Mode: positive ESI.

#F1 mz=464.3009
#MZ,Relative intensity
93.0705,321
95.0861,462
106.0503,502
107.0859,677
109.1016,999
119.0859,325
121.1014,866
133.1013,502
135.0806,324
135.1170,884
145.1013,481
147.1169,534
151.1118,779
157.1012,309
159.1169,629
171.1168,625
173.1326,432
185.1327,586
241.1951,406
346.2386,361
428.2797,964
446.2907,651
Ion formula C26H42NO6+; adduct and structure open. Elutes at 571 s.

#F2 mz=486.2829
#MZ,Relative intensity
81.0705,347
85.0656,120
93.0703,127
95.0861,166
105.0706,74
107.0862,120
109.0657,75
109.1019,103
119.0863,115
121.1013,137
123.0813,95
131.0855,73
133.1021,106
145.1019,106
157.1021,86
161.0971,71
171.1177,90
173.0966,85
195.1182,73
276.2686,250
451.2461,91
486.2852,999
Ion formula C26H41NNaO6+; adduct and structure open. This ion alone may not settle the call. Elutes at 572 s.

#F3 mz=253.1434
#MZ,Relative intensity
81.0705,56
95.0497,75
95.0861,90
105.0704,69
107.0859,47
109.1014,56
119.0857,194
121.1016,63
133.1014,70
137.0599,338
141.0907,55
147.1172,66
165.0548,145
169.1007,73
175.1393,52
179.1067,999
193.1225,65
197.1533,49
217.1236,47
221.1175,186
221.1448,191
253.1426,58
Likely formula C14H20O4 ([M+H]+, ion C14H21O4+). Elutes at 573 s.

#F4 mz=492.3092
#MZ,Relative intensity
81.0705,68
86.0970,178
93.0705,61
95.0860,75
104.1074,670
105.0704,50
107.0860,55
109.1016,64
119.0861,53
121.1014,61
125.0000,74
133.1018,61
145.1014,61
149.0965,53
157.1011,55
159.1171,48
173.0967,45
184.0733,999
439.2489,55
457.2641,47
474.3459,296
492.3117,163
Fragment formulas: 184.0733 C5H15NO4P+, 104.1074 C5H14NO+. Level 3: LPC 16:2 | C24H46NO7P | [M+H]+. Double-bond position and branching are not determined. Elutes at 574 s.

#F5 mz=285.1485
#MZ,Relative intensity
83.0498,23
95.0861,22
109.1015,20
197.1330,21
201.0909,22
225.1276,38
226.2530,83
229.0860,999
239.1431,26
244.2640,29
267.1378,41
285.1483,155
Ion formula C18H21O3+; adduct and structure open. Elutes at 574 s.

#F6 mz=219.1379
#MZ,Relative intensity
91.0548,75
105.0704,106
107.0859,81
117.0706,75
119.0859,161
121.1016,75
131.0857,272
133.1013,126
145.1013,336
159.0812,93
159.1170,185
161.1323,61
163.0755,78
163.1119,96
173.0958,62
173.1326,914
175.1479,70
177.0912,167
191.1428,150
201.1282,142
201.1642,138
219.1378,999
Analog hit: parthenolide | C=C1C(=O)OC2C1CCC(C)=CCCC1(C)OC21 | [M+H-H2O]+ | delta -12.0000 | -C. That gives C14H19O2+. The formula is firmer than the structure. Elutes at 575 s.

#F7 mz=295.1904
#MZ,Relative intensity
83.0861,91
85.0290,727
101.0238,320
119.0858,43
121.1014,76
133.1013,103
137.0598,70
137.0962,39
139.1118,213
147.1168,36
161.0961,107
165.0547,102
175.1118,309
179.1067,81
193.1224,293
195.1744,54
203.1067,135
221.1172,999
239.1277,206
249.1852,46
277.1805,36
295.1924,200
Main product ions: 221.1172 C13H17O3+, 101.0238 C4H5O3+, 85.0290 C4H5O2+. Likely formula C17H26O4 ([M+H]+, ion C17H27O4+). Elutes at 576 s.

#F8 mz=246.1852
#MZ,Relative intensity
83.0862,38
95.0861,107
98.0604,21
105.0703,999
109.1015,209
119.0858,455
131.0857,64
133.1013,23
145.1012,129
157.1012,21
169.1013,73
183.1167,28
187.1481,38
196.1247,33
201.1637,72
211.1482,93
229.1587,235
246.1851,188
Ion formula C16H24NO+; adduct and structure open. Elutes at 584 s.

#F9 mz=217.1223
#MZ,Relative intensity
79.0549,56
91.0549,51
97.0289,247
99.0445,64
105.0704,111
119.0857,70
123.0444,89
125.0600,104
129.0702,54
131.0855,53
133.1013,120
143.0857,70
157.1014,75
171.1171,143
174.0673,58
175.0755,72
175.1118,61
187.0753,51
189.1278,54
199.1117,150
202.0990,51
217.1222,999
Peaks explained: 199.1117 C14H15O+, 171.1171 C13H15+, 125.0600 C7H9O2+, 123.0444 C7H7O2+, 105.0704 C8H9+, 97.0289 C5H5O2+. Ion formula C14H17O2+; adduct and structure open. Elutes at 584 s.

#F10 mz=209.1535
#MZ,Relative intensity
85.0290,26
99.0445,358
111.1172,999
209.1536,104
Main product ions: 111.1172 C8H15+, 99.0445 C5H7O2+. Ion formula C13H21O2+; adduct and structure open. Elutes at 587 s.

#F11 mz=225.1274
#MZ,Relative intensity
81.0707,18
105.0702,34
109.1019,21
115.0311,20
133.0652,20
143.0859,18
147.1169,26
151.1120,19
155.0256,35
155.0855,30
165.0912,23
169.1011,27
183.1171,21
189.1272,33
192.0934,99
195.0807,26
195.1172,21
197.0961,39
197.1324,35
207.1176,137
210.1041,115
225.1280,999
Ion formula C16H17O+; adduct and structure open. Elutes at 588 s.

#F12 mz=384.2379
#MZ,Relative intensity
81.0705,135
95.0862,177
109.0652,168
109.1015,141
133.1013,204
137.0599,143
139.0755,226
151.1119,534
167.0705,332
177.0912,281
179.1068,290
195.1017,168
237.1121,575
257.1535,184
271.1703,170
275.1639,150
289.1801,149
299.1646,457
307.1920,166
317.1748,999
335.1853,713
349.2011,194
Likely formula C20H30O6 ([M+NH4]+, ion C20H34NO6+). Elutes at 589 s.

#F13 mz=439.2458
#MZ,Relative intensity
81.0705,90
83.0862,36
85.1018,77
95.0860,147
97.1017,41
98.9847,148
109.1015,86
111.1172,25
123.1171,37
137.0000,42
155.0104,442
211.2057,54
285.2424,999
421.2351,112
Ion formula C20H40O8P+; adduct and structure open. Likely class: Glycerophospholipids. Elutes at 590 s.

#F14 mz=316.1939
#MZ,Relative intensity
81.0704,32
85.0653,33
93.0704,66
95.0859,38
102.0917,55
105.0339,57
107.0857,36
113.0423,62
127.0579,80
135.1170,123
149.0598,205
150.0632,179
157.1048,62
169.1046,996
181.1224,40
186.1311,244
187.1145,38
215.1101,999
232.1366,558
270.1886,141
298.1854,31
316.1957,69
Likely formula C16H29NO3S ([M+H]+, ion C16H30NO3S+). Elutes at 594 s.

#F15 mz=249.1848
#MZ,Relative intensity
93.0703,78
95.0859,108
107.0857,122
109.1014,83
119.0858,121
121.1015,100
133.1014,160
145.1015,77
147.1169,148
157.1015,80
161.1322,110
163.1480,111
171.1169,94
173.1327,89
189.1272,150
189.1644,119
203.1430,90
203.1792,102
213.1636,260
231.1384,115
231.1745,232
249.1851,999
Ion formula C16H25O2+; adduct and structure open. Elutes at 594 s.

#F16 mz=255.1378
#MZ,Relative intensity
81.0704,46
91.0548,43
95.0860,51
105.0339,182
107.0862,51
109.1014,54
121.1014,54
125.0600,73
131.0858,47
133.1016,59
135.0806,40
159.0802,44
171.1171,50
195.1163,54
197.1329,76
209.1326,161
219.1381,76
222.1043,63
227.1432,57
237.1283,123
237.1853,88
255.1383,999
Main product ions: 237.1283 C17H17O+, 209.1326 C16H17+, 197.1329 C15H17+, 105.0339 C7H5O+. Ion formula C17H19O2+; adduct and structure open. Elutes at 595 s.

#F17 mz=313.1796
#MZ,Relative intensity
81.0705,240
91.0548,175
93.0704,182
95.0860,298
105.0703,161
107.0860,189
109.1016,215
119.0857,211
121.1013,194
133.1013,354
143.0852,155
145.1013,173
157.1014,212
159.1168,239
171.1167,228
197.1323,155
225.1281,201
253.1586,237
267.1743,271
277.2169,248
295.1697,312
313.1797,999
Ion formula C20H25O3+; adduct and structure open. Elutes at 596 s.

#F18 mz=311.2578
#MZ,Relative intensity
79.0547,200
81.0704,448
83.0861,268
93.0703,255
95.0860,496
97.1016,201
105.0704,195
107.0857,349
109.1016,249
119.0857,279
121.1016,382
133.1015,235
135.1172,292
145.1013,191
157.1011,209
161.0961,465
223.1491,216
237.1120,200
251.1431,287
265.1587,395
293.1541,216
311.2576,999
Fragments: 161.0961 C11H13O+, 121.1016 C9H13+, 95.0860 C7H11+, 81.0704 C6H9+. Ion formula C19H35O3+; adduct and structure open. Elutes at 597 s.

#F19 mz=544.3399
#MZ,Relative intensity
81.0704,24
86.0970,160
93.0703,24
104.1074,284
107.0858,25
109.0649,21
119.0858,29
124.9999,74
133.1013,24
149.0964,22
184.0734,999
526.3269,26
Main product ions: 184.0734 C5H15NO4P+, 124.9999 C2H6O4P+, 104.1074 C5H14NO+, 86.0970 C5H12N+. lysophosphatidylcholine; LPC 20:4; C28H50NO7P; [M+H]+. Elutes at 598 s.

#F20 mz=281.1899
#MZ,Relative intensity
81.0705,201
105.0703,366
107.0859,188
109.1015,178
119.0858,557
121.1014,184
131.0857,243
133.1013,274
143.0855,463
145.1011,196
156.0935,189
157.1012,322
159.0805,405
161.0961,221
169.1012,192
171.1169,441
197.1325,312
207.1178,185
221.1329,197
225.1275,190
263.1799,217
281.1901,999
Ion formula C20H25O+; adduct and structure open. Elutes at 599 s.

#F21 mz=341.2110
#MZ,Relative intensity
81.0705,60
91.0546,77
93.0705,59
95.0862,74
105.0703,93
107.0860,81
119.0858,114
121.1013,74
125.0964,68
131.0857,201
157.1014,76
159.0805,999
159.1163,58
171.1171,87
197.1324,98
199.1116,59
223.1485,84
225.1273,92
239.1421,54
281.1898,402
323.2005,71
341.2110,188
Main product ions: 225.1273 C16H17O+, 197.1324 C15H17+, 159.0805 C11H11O+, 131.0857 C10H11+, 119.0858 C9H11+, 105.0703 C8H9+. Ion formula C22H29O3+; adduct and structure open. Elutes at 599 s.
Ranked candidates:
CC(=O)OC(=O)C=C(C)C=CC=C(C)C=CC1=C(C)C=CCC1(C)C as [M+H]+, p=0.09
CC(=O)OC1CC(C)(C)C(=C=CC(C)=CC=CC(C)=CC=O)C(C)(O)C1 as [M+H-H2O]+, p=0.04
something else, p=0.87

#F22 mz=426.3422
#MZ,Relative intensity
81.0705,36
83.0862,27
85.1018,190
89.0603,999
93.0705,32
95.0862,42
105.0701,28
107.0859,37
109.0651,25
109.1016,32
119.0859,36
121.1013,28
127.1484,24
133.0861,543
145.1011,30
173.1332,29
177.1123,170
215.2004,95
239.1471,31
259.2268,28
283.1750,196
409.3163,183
Likely formula C21H44O7 ([M+NH4]+, ion C21H48NO7+). Likely class: Organooxygen compounds. Elutes at 601 s.
Ranked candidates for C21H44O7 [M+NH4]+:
CCCCCCCCCOCCOCCOCCOCCOCCOCCO, p=0.49
something else, p=0.51

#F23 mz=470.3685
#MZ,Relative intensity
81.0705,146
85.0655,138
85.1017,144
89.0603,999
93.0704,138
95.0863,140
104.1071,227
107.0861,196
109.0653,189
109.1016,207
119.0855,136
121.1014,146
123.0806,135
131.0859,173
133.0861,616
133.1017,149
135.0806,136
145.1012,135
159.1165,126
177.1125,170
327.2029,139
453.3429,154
Ion formula C23H52NO8+; adduct and structure open. Elutes at 601 s.

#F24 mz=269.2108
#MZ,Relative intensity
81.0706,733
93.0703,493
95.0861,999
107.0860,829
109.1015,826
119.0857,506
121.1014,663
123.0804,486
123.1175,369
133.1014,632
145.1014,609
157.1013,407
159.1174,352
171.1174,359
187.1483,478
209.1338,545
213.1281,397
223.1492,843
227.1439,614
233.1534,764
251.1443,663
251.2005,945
Fragments: 251.2005 C16H27O2+, 107.0860 C8H11+, 95.0861 C7H11+. Ion formula C16H29O3+; adduct and structure open. Elutes at 602 s.

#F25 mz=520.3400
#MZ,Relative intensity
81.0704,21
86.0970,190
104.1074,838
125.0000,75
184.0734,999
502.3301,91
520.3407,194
Peaks explained: 184.0734 C5H15NO4P+, 104.1074 C5H14NO+. [M+H]+ of LPC 18:2, C26H50NO7P (rule-based lipid annotation). Elutes at 603 s.

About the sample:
Source given for the study: environmental samples
Instrument: Q Exactive
Preparation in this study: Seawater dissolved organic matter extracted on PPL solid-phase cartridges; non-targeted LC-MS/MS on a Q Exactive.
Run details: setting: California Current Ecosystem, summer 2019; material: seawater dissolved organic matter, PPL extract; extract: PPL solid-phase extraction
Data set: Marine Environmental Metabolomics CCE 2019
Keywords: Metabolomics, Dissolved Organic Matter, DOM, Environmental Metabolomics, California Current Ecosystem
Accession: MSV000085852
